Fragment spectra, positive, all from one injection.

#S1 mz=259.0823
(81.0701,1)|(84.0808,1)|(86.0965,2)|(93.0699,2)|(107.0854,2)|(131.0855,1) C10H11+ (C2N4O3 lost)|(133.1015,2)|(140.1070,1)|(170.0712,2) C10H8N3+ (C2H3NO3 lost)|(181.0865,2)|(188.0818,11) C10H10N3O+ (C2HNO2 lost)|(189.0853,2)|(214.0613,1) C11H8N3O2+ (CH3NO lost)|(216.0771,2) C11H10N3O2+ (HNCO lost)|(232.0719,10) C11H10N3O3+ (HCN lost)|(233.0752,2)|(241.1949,2)|(259.0824,100) precursor
Best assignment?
C12H11N4O3+; most likely C12H10N4O3 as [M+H]+. No structure assigned. Elutes at 1.9 min.

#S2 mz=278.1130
(57.0704,10) C4H9+|(70.0655,5) C4H8N+|(72.0811,5) C4H10N+|(84.0808,5) C5H10N+ (C8H6N2O4 lost)|(86.0966,7) C5H12N+ (C8H4N2O4 lost)|(129.1023,4)|(149.0234,35) C8H5O3+ (C5H11N3O lost)|(161.0966,3)|(198.1024,6) C12H12N3+ (CH4O4 lost)|(213.9231,6)|(216.1134,100) C12H14N3O+ (CH2O3 lost)|(217.1166,14)|(235.1690,6)|(242.0923,25) C13H12N3O2+ (2 H2O lost)|(243.0959,4)|(260.1026,26) C13H14N3O3+ (H2O lost)|(261.1067,4)|(278.1133,20) precursor
Best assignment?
C13H16N3O4+; most likely C13H15N3O4 as [M+H]+. No structure assigned. Elutes at 1.9 min.

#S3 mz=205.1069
(79.0545,8) C6H7+ (C3H10O5 lost)|(81.0700,20) C6H9+ (C3H8O5 lost)|(95.0855,22) C7H11+ (C2H6O5 lost)|(105.0699,9) C8H9+ (CH8O5 lost)|(123.0804,100) C8H11O+ (CH6O4 lost)|(139.9823,10)|(140.0361,16)|(141.0908,27) C8H13O2+ (CH2O2 + H2O lost)|(147.0807,12)|(149.0233,9)|(149.0419,10)|(151.0753,37) C9H11O2+ (3 H2O lost)|(160.0394,22)|(162.0314,14)|(163.9402,11)|(169.0861,20) C9H13O3+ (2 H2O lost)|(178.0499,17)|(187.0965,26) C9H15O4+ (H2O lost)
What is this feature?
C9H17O5+; most likely C9H16O5 as [M+H]+. No structure assigned. Elutes at 1.5 min.

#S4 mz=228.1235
(55.0548,10) C4H7+ (C7H11NO4 lost)|(70.0656,7) C4H8N+ (C7H10O4 lost)|(86.0966,9) C5H12N+ (C6H6O4 lost)|(91.0543,10) C7H7+ (C4H11NO4 lost)|(95.0856,5) C7H11+ (C4H7NO4 lost)|(101.0597,12) C5H9O2+ (C6H9NO2 lost)|(105.0336,13) C7H5O+ (C4H13NO3 lost)|(110.0601,15) C6H8NO+ (C5H10O3 lost)|(116.0707,5) C5H10NO2+ (C6H8O2 lost)|(128.9507,10)|(163.9401,24)|(164.1075,9) C10H14NO+ (CH2O2 + H2O lost)|(181.9507,7)|(186.9555,8)|(210.0795,15)|(210.1125,100) C11H16NO3+ (H2O lost)|(211.1153,15)|(228.1243,5) precursor
Identity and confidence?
Ion formula C11H18NO4+; adduct and structure open. Elutes at 1.4 min.
Ranked candidates for C11H17NO4 [M+H]+: Dimetofrine, CNCC(O)c1cc(OC)c(O)c(OC)c1, p=10% | something else, p=90%

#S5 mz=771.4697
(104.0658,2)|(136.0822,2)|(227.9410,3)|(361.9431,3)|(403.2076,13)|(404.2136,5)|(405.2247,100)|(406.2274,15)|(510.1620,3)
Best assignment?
Not annotated. Elutes at 2.1 min.

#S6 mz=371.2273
(87.0442,4)|(89.0598,100) C4H9O2+|(90.0631,4)|(133.0859,53) C6H13O3+|(134.0893,3)|(166.0864,4)|(177.1122,12) C8H17O4+ (C8H18O5 lost)|(371.2284,4) precursor
Best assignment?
C16H34O9, seen as [M+H]+; assigned to Octaethylene glycol, OCCOCCOCCOCCOCCOCCOCCOCCO. Elutes at 2.0 min.
Ranked candidates for C16H34O9 [M+H]+: Octaethylene glycol, OCCOCCOCCOCCOCCOCCOCCOCCO, p=92% | something else, p=8%

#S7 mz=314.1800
(70.0655,58) C4H8N+|(72.0811,10) C4H10N+|(84.0809,18) C5H10N+|(95.0603,11) C5H7N2+|(101.0598,7) C5H9O2+|(112.0870,16) C5H10N3+|(114.1026,14) C5H12N3+|(115.0867,29) C5H11N2O+ (C8H13N3O3 lost)|(116.0707,70) C5H10NO2+ (C8H14N4O2 lost)|(139.0866,8) C7H11N2O+ (C6H13N3O3 lost)|(149.0596,17) C9H9O2+ (C4H15N5O2 lost)|(157.0973,31) C7H13N2O2+ (C6H11N3O2 lost)|(182.0925,7) C8H12N3O2+ (C5H12N2O2 lost)|(199.1191,53) C8H15N4O2+ (C5H9NO2 lost)|(217.1298,42) C8H17N4O3+ (C5H7NO lost)|(272.1702,13) C11H22N5O3+ (C2H2O lost)|(298.1512,6) C12H20N5O4+ (CH4 lost)|(314.1817,100) precursor
Which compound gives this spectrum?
C13H24N5O4+; most likely C13H23N5O4 as [M+H]+. No structure assigned. Elutes at 0.5 min.
Ranked candidates for C13H23N5O4 [M+H]+: CC(=O)NC(CCCNC(=N)N)C(=O)N1CCCC1C(=O)O (in silico), p=15% | something else, p=85%

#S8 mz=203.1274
(57.0340,19) C3H5O+ (C7H14O3 lost)|(67.0546,11) C5H7+ (C5H12O4 lost)|(69.0702,12) C5H9+ (C5H10O4 lost)|(71.0494,23) C4H7O+ (C6H12O3 lost)|(79.0544,25) C6H7+ (C4H12O4 lost)|(81.0700,9) C6H9+ (C4H10O4 lost)|(93.0699,25) C7H9+ (C3H10O4 lost)|(97.0648,19) C6H9O+ (C4H10O3 lost)|(99.0440,8) C5H7O2+ (C5H12O2 lost)|(105.0699,13) C8H9+ (C2H10O4 lost)|(107.0855,100) C8H11+ (C2H8O4 lost)|(108.0888,11)|(121.1011,45)|(122.1044,6)|(131.0855,17) C10H11+ (H8O4 lost)|(149.0961,71) C10H13O+ (3 H2O lost)|(150.0995,10)|(167.1067,30) C10H15O2+ (2 H2O lost)
Which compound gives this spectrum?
C10H19O4+; most likely C10H18O4 as [M+H]+. No structure assigned. Elutes at 2.1 min.

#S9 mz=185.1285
(55.0548,9) C4H7+ (C5H10N2O2 lost)|(60.0448,2)|(83.0857,27) C6H11+ (C3H6N2O2 lost)|(84.9598,3)|(126.0913,100) C7H12NO+ (C2H5NO lost)|(127.0948,9)|(139.0753,4)|(140.1069,4)|(168.1020,7) C9H14NO2+ (NH3 lost)|(185.1285,31) precursor
Best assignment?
Ion formula C9H17N2O2+; adduct and structure open. Elutes at 1.6 min.

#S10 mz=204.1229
(84.0808,19) C5H10N+ (C4H8O4 lost)|(84.9598,27)|(86.0966,28) C5H12N+ (C4H6O4 lost)|(87.0442,18) C4H7O2+ (C5H11NO2 lost)|(101.0598,19) C5H9O2+ (C4H9NO2 lost)|(120.0809,22) C8H10N+ (CH8O4 lost)|(126.0913,72) C7H12NO+ (C2H6O3 lost)|(128.9506,32)|(139.0750,27) C8H11O2+ (CH7NO2 lost)|(139.9821,20)|(144.1020,100) C7H14NO2+ (C2H4O2 lost)|(149.0237,21)|(161.0961,19)|(162.1127,28) C7H16NO3+ (C2H2O lost)|(163.0345,16)|(163.9405,40)|(181.9514,21)|(186.1127,55) C9H16NO3+ (H2O lost)
What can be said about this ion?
Ion formula C9H18NO4+; adduct and structure open. Elutes at 0.8 min.

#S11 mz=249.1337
(86.0965,3)|(107.0492,11) C7H7O+ (C5H10N4O lost)|(139.0864,21) C7H11N2O+ (C5H6N2O lost)|(147.0551,5) C8H7N2O+ (C4H10N2O lost)|(149.1073,32) C9H13N2+ (C3H4N2O2 lost)|(149.1323,4)|(150.0672,5)|(161.0962,12)|(175.0866,100) C10H11N2O+ (C2H6N2O lost)|(176.0903,12)|(188.1176,3)|(189.1027,13) C11H13N2O+ (CH4N2O lost)|(206.1291,60) C11H16N3O+ (HNCO lost)|(207.1325,9)|(221.1041,4) C10H13N4O2+ (C2H4 lost)|(232.1083,66) C12H14N3O2+ (NH3 lost)|(233.1118,12)|(249.1325,20) precursor
Best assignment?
Tentative composition C12H17N4O2+. Elutes at 2.0 min.

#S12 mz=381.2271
(70.0656,20)|(131.0854,26) C10H11+|(143.0854,21) C11H11+|(157.1013,28) C12H13+|(249.1639,24) C19H21+ (C2H12O6 lost)|(255.1735,26) C18H23O+ (C3H10O5 lost)|(267.1741,22) C19H23O+ (C2H10O5 lost)|(273.1855,30) C18H25O2+ (C3H8O4 lost)|(281.1901,28) C20H25O+ (CH8O5 lost)|(291.1741,20) C21H23O+ (H10O5 lost)|(299.2008,28) C20H27O2+ (CH6O4 lost)|(305.2108,29) C19H29O3+ (C2H4O3 lost)|(309.1840,72) C21H25O2+ (H8O4 lost)|(327.1949,97) C21H27O3+ (3 H2O lost)|(328.1987,27)|(345.2060,60) C21H29O4+ (2 H2O lost)|(363.2171,62) C21H31O5+ (H2O lost)|(381.2278,100) precursor
Which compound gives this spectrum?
Precursor ion composition C21H33O6+; no structure assigned. Elutes at 1.6 min.

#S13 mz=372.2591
(87.0443,3)|(89.0598,100) C4H9O2+|(90.0631,4)|(91.0575,2)|(133.0859,84) C6H13O3+|(134.0892,6)|(177.1122,23) C8H17O4+ (C8H21NO4 lost)|(178.1151,2)|(221.1382,4)|(239.1488,5) C10H23O6+ (C6H15NO2 lost)|(283.1745,4) C12H27O7+ (C4H11NO lost)|(327.2011,69) C14H31O8+ (C2H7N lost)|(328.2048,12)|(372.2593,10) precursor
Annotation?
C16H38NO8+; most likely C16H34O8 as [M+NH4]+. No structure assigned. Elutes at 1.8 min.
Ranked candidates for C16H34O8 [M+NH4]+: CCOCCOCCOCCOCCOCCOCCOCCO, p=20% | something else, p=80%

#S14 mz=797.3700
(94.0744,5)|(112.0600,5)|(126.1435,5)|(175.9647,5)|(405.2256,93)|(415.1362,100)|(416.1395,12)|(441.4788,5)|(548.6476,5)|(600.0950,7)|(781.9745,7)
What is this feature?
Not annotated. Elutes at 2.1 min.

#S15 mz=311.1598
(55.0548,3) C4H7+|(70.0654,1) C4H8N+|(72.0811,1) C4H10N+|(83.0493,1) C5H7O+|(84.0810,1) C5H10N+|(86.0964,1) C5H12N+|(101.0597,4) C5H9O2+|(111.0549,1) C5H7N2O+|(112.0394,1) C5H6NO2+ (C10H17NO3 lost)|(120.0809,1) C8H10N+ (C7H13NO5 lost)|(147.1165,1) C11H15+ (C4H8N2O5 lost)|(193.0972,9) C10H13N2O2+ (C5H10O3 lost)|(194.1006,1)|(211.1078,11) C10H15N2O3+ (C5H8O2 lost)|(212.1108,1)|(265.1584,1)|(293.1497,3) C15H21N2O4+ (H2O lost)|(311.1599,100) precursor
Annotation?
Tentative composition C15H23N2O5+. Elutes at 1.8 min.
Ranked candidates for C15H22N2O5 [M+H]+: 5-[[3-(4-carboxybutoxy)-2-pyridinyl]amino]pentanoic acid, O=C(O)CCCCNc1ncccc1OCCCCC(=O)O, p=31% | O=C(O)CCCCN(CCCCC(=O)O)c1ncccc1O (in silico), p=3% | something else, p=66%

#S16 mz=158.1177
(55.0548,6) C4H7+ (C4H9NO2 lost)|(55.9349,3)|(69.0702,13) C5H9+ (C3H7NO2 lost)|(70.0654,1)|(88.9685,1)|(95.0855,2) C7H11+ (CH5NO2 lost)|(97.0076,3)|(97.0648,39) C6H9O+ (C2H7NO lost)|(97.1012,10) C7H13+ (CH3NO2 lost)|(98.0681,3)|(106.9920,5)|(112.1121,2)|(125.0025,8)|(128.9507,5)|(135.9454,2)|(140.1069,4) C8H14NO+ (H2O lost)|(146.9613,2)|(158.1177,100) precursor
Which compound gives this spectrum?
Ion formula C8H16NO2+; adduct and structure open. Elutes at 1.8 min.

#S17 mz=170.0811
(69.0702,20) C5H9+ (C3H3NO3 lost)|(72.0446,33) C3H6NO+ (C5H6O2 lost)|(81.0700,27) C6H9+ (C2H3NO3 lost)|(88.9528,20)|(89.0710,54)|(95.0855,19) C7H11+ (CHNO3 lost)|(97.0648,50) C6H9O+ (C2H3NO2 lost)|(107.0857,25)|(107.9599,65)|(110.0601,63) C6H8NO+ (C2H4O2 lost)|(111.0441,52) C6H7O2+ (C2H5NO lost)|(124.0757,77) C7H10NO+ (CH2O2 lost)|(125.0598,71) C7H9O2+ (CH3NO lost)|(128.9508,56)|(146.9615,30)|(152.0706,53) C8H10NO2+ (H2O lost)|(153.0551,22) C8H9O3+ (NH3 lost)|(170.0813,100) precursor
Annotation?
Ion formula C8H12NO3+; adduct and structure open. Elutes at 0.8 min.

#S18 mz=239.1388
(70.0655,11) C4H8N+ (C8H11NO3 lost)|(72.0811,10) C4H10N+ (C8H9NO3 lost)|(84.0809,6) C5H10N+ (C7H9NO3 lost)|(85.0286,3) C4H5O2+ (C8H14N2O lost)|(101.0597,3) C5H9O2+ (C7H10N2O lost)|(110.0712,6)|(123.0916,43) C7H11N2+ (C5H8O3 lost)|(135.0915,5) C8H11N2+ (C4H8O3 lost)|(136.0757,37) C8H10NO+ (C4H9NO2 lost)|(139.0862,3) C7H11N2O+ (C5H8O2 lost)|(165.0546,19) C9H9O3+ (C3H10N2 lost)|(167.1179,4) C9H15N2O+ (C3H4O2 lost)|(179.1544,9)|(182.0812,24) C9H12NO3+ (C3H7N lost)|(193.0972,18) C10H13N2O2+ (C2H6O lost)|(194.0669,7)|(195.1123,6) C10H15N2O2+ (C2H4O lost)|(239.1389,100) precursor
Annotation?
Ion formula C12H19N2O3+; adduct and structure open. Elutes at 0.5 min.

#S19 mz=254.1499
(60.0561,6)|(70.0654,12) C4H8N+ (C8H12N2O3 lost)|(81.0337,9) C5H5O+ (C7H15N3O2 lost)|(84.0808,7) C5H10N+ (C7H10N2O3 lost)|(98.0601,6) C5H8NO+ (C7H12N2O2 lost)|(116.0705,6) C5H10NO2+ (C7H10N2O lost)|(123.0916,21) C7H11N2+ (C5H9NO3 lost)|(140.0818,10) C6H10N3O+ (C6H10O2 lost)|(150.0913,8) C9H12NO+ (C3H8N2O2 lost)|(167.1178,11) C9H15N2O+ (C3H5NO2 lost)|(194.1290,12) C10H16N3O+ (C2H4O2 lost)|(195.1128,100) C10H15N2O2+ (C2H5NO lost)|(196.0971,31) C10H14NO3+ (C2H6N2 lost)|(196.1165,12)|(209.1287,21) C11H17N2O2+ (CH3NO lost)|(212.1394,19) C10H18N3O2+ (C2H2O lost)|(213.9229,8)|(254.1502,54) precursor
What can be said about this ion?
C12H20N3O3+; most likely C12H19N3O3 as [M+H]+. No structure assigned. Elutes at 0.6 min.
Ranked candidates for C12H19N3O3 [M+H]+: CC(=O)NCCCC1NC(=O)C2CCCN2C1=O (in silico), p=19% | something else, p=81%

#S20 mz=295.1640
(55.0548,5) C4H7+|(70.0654,1)|(83.0493,3) C5H7O+|(84.0811,1) C5H10N+|(86.0965,2) C5H12N+|(95.0604,2) C5H7N2+|(101.0597,9) C5H9O2+ (C10H14N2O2 lost)|(119.0490,1)|(133.0760,3) C8H9N2+ (C7H14O4 lost)|(136.0757,16) C8H10NO+ (C7H13NO3 lost)|(137.0792,2)|(148.0395,1)|(177.1026,2) C10H13N2O+ (C5H10O3 lost)|(195.1127,29) C10H15N2O2+ (C5H8O2 lost)|(196.1166,3)|(213.1634,1)|(249.1624,1)|(295.1646,100) precursor
What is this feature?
Ion formula C15H23N2O4+; adduct and structure open. Elutes at 1.6 min.

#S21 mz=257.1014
(84.0809,3)|(84.9598,8)|(86.0965,4)|(135.0804,13) C9H11O+ (C3H6O5 lost)|(147.0804,10) C10H11O+ (C2H6O5 lost)|(149.0963,4)|(151.0751,5) C9H11O2+ (C3H6O4 lost)|(175.0756,11) C11H11O2+ (CH6O4 lost)|(193.0859,100) C11H13O3+ (CH2O2 + H2O lost)|(194.0892,14)|(195.1015,5) C11H15O3+ (CH2O3 lost)|(203.0699,6) C12H11O3+ (3 H2O lost)|(217.0388,2)|(221.0817,5) C12H13O4+ (2 H2O lost)|(234.9509,3)|(235.0478,3)|(239.0914,31) C12H15O5+ (H2O lost)|(240.0951,4)
What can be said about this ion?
C12H17O6+; most likely C12H16O6 as [M+H]+. No structure assigned. Elutes at 1.7 min.

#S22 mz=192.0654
(71.0858,2)|(105.9630,2)|(107.9599,2)|(123.0916,14)|(146.0600,100) C9H8NO+ (CH2O2 lost)|(147.0635,11)|(192.0654,13) precursor
Best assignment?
C10H10NO3+; most likely C10H9NO3 as [M+H]+. No structure assigned. Elutes at 1.9 min.
Ranked candidates for C10H9NO3 [M+H]+: 5-hydroxyindole-3-acetic acid, O=C(O)Cc1c[nH]c2ccc(O)cc12, p=15% | 5-oxo-4,6-dihydro-1H-quinoline-2-carboxylic acid, O=C(O)C1=CCC2=C(C=CCC2=O)N1, p=5% | something else, p=80%

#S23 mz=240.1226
(55.0548,11) C4H7+ (C8H11NO4 lost)|(59.0496,7) C3H7O+ (C9H11NO3 lost)|(83.0492,7) C5H7O+ (C7H11NO3 lost)|(89.0599,13) C4H9O2+ (C8H9NO2 lost)|(101.0598,17) C5H9O2+ (C7H9NO2 lost)|(105.0335,9) C7H5O+ (C5H13NO3 lost)|(133.0857,7) C6H13O3+ (C6H5NO lost)|(140.0706,41) C7H10NO2+ (C5H8O2 lost)|(151.0216,11)|(152.0706,8) C8H10NO2+ (C4H8O2 lost)|(163.0751,8) C10H11O2+ (C2H7NO2 lost)|(177.0909,6) C11H13O2+ (CH5NO2 lost)|(181.0856,8) C10H13O3+ (C2H5NO lost)|(194.0811,6) C10H12NO3+ (C2H6O lost)|(195.1009,8) C11H15O3+ (CH3NO lost)|(217.9592,6)|(223.0982,10)|(240.1229,100) precursor
Best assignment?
Tentative composition C12H18NO4+. Elutes at 1.1 min.

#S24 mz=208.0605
(84.9598,3)|(149.0598,4)|(162.0551,100) C9H8NO2+ (CH2O2 lost)|(163.0586,11)|(184.9693,3)|(208.0606,19) precursor
Which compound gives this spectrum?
C10H10NO4+; most likely C10H9NO4 as [M+H]+. No structure assigned. Elutes at 1.5 min.

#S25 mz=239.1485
(59.0498,4)|(72.0811,3)|(89.0597,100) C4H9O2+ (C6H14O4 lost)|(90.0632,3)|(105.0336,5) C7H5O+ (C3H18O5 lost)|(133.0858,38) C6H13O3+ (C4H10O3 lost)|(151.0967,4) C6H15O4+ (C4H8O2 lost)|(161.1075,9)|(163.0759,4)|(177.1121,3)|(179.0821,4)|(179.1180,21)|(180.1212,4)|(195.1227,4) C8H19O5+ (C2H4O lost)|(239.1476,8) precursor
What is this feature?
Ion formula C10H23O6+; adduct and structure open. Possibly formed in the source. Elutes at 0.9 min.

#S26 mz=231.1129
(126.0915,4)|(144.0808,100) C10H10N+ (C3H5NO2 lost)|(145.0843,11)|(146.0964,22) C10H12N+ (C3H3NO2 lost)|(147.0999,3)|(158.0965,10) C11H12N+ (C2H3NO2 lost)|(170.0964,4) C12H12N+ (CH3NO2 lost)|(185.1073,14) C12H13N2+ (CH2O2 lost)|(185.1282,4)|(186.1108,2)|(187.1230,4)|(202.0861,7) C12H12NO2+ (CH3N lost)|(231.1130,22) precursor
What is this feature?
C13H15N2O2+; most likely C13H14N2O2 as [M+H]+. No structure assigned. Elutes at 1.6 min.

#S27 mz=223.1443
(55.0547,29) C4H7+ (C8H12N2O2 lost)|(58.0656,14) C3H8N+ (C9H11NO2 lost)|(83.0493,16) C5H7O+ (C7H12N2O lost)|(91.0544,6) C7H7+ (C5H12N2O2 lost)|(93.0699,6) C7H9+ (C5H10N2O2 lost)|(101.0597,68) C5H9O2+ (C7H10N2 lost)|(119.0490,14) C8H7O+ (C4H12N2O lost)|(123.0916,82) C7H11N2+ (C5H8O2 lost)|(124.0952,7)|(128.0703,7) C6H10NO2+ (C6H9N lost)|(149.0234,13)|(155.9747,16)|(165.0545,7)|(176.1066,9) C11H14NO+ (CH5NO lost)|(177.9564,9)|(178.1225,13) C11H16NO+ (CH3NO lost)|(200.9724,15)|(223.1443,100) precursor
Which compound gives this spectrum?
Ion formula C12H19N2O2+; adduct and structure open. Elutes at 0.7 min.

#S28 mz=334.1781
(56.0499,6) C3H6N+|(72.0811,5) C4H10N+|(82.0652,6) C5H8N+|(84.0808,5) C5H10N+|(86.0965,13) C5H12N+|(104.0528,16) C4H10NS+|(123.0441,21) C7H7O2+|(127.0866,100) C6H11N2O+|(128.0904,7)|(132.1019,5) C6H14NO2+|(137.0596,4) C8H9O2+ (C6H19N3O2S lost)|(149.0600,5) C9H9O2+ (C5H19N3O2S lost)|(175.0900,58) C7H15N2OS+ (C7H13NO3 lost)|(203.0847,22) C8H15N2O2S+ (C6H13NO2 lost)|(263.1428,5) C11H23N2O3S+ (C3H5NO lost)|(297.1112,5)|(297.2201,5)|(315.2303,5)
What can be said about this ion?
C14H28N3O4S+; most likely C14H27N3O4S as [M+H]+. No structure assigned. Likely class: Carboxylic acids and derivatives. Elutes at 2.0 min.
Ranked candidates for C14H27N3O4S [M+H]+: Ala-Met-Ile, CCC(C)C(NC(=O)C(CCSC)NC(=O)C(C)N)C(=O)O, p=25% | something else, p=75%

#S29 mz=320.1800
(60.0449,7) C2H6NO+|(70.0655,4) C4H8N+|(72.0812,4)|(74.0604,3)|(84.0810,5) C5H10N+|(86.0966,29) C5H12N+|(87.0555,7) C3H7N2O+|(120.0656,6) C4H10NO3+|(126.0916,7) C7H12NO+ (C6H14N2O5 lost)|(128.1070,7) C7H14NO+ (C6H12N2O5 lost)|(138.0550,3)|(144.1020,16) C7H14NO2+ (C6H12N2O4 lost)|(154.0866,5) C8H12NO2+ (C5H14N2O4 lost)|(160.0970,3)|(173.1286,100) C8H17N2O2+ (C5H9NO4 lost)|(174.1323,9)|(175.1226,4)|(201.1234,20) C9H17N2O3+ (C4H9NO3 lost)
Which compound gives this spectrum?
C13H26N3O6+; most likely C13H25N3O6 as [M+H]+. No structure assigned. Elutes at 0.5 min.
Ranked candidates for C13H25N3O6 [M+H]+: Ser-Leu-Thr, CC(C)CC(NC(=O)C(N)CO)C(=O)NC(C(=O)O)C(C)O, p=30% | Ser-Ile-Thr, CCC(C)C(NC(=O)C(N)CO)C(=O)NC(C(=O)O)C(C)O, p=12% | something else, p=58%

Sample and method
Sample origin: Rattus norvegicus
Instrument: Q Exactive
Study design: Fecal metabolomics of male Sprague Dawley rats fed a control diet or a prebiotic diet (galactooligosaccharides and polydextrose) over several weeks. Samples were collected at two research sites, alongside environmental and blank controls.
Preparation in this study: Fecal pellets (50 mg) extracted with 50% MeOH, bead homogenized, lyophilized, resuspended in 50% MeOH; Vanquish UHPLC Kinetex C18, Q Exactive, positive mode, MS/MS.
Material: feces
Project: ONR RatStudy
Tags: Sleep Deprivation
